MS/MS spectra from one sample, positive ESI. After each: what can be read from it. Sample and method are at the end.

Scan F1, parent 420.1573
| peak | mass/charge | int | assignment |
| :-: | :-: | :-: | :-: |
| 1 | 86.1017 | 0.02 |  |
| 2 | 116.0764 | 0.02 |  |
| 3 | 129.1060 | 0.02 |  |
| 4 | 136.0810 | 0.03 |  |
| 5 | 138.0579 | 0.02 | C4H9FNO3+ |
| 6 | 159.0318 | 0.02 |  |
| 7 | 162.0578 | 0.02 | C6H9FNO3+ |
| 8 | 165.0576 | 0.03 |  |
| 9 | 175.1255 | 0.02 |  |
| 10 | 182.0843 | 0.03 |  |
| 11 | 198.0890 | 0.03 | C8H12N3O3+ |
| 12 | 203.0552 | 0.02 |  |
| 13 | 221.1001 | 0.02 |  |
| 14 | 246.0490 | 0.02 |  |
| 15 | 251.1110 | 0.02 | C14H16FO3+ |
| 16 | 258.0990 | 0.15 |  |
| 17 | 388.1271 | 0.02 | C20H17F3N3O2+ (CH4O lost) |
| 18 | 420.1522 | 1.00 | C21H21F3N3O3+ precursor |
Level 4: C21H20F3N3O3 | [M+H]+. Elutes at 39 s.

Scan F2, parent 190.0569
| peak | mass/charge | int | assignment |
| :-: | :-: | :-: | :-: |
| 1 | 89.0450 | 0.07 |  |
| 2 | 92.0533 | 0.05 | C3H10NS+ (C4H2O3 lost) |
| 3 | 116.0550 | 0.36 | C5H10NS+ (C2H2O3 lost) |
| 4 | 134.0650 | 0.25 | C5H12NOS+ (C2O2 lost) |
| 5 | 144.0499 | 0.46 | C6H10NOS+ (CH2O2 lost) |
| 6 | 148.0440 | 0.13 | C5H10NO2S+ (C2H2O lost) |
| 7 | 162.0600 | 1.00 | C6H12NO2S+ (CO lost) |
Likely formula C7H11NO3S ([M+H]+, ion C7H12NO3S+). Class: Carboxylic acids and derivatives. Elutes at 170 s.
Structure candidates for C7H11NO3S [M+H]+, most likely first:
- CC(NC1CCSC1=O)C(=O)O: 0.13
- not listed: 0.87

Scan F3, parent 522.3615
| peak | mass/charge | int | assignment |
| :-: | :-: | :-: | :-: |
| 1 | 86.1021 | 0.05 |  |
| 2 | 104.1124 | 0.22 |  |
| 3 | 125.0043 | 0.04 |  |
| 4 | 184.0777 | 1.00 | C12H10NO+ |
| 5 | 185.0809 | 0.07 |  |
| 6 | 504.3472 | 0.04 | C26H51NO6P+ (H2O lost) |
| 7 | 522.3569 | 0.22 | C26H53NO7P+ precursor |
The ion is C26H53NO7P+. Class: Glycerophospholipids. Elutes at 410 s.

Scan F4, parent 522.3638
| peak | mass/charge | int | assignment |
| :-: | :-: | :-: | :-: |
| 1 | 86.1021 | 0.06 |  |
| 2 | 104.1124 | 0.22 |  |
| 3 | 125.0047 | 0.06 |  |
| 4 | 184.0775 | 1.00 | C12H10NO+ |
| 5 | 185.0813 | 0.06 |  |
| 6 | 504.3452 | 0.05 | C26H51NO6P+ (H2O lost) |
| 7 | 522.3563 | 0.23 | C26H53NO7P+ precursor |
The ion is C26H53NO7P+. Class: Glycerophospholipids. Elutes at 412 s.

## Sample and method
Species: Mus musculus
Instrument: impact
Infection phase: post
Treatment: uninfected control
Material: feces
Latitude and longitude as deposited: 32.84 N, 117.26 W
Time: day 21 post-infection
Method: LC-MS C18 positive ESI, maXis Impact
Extract: 50% methanol
Health: healthy
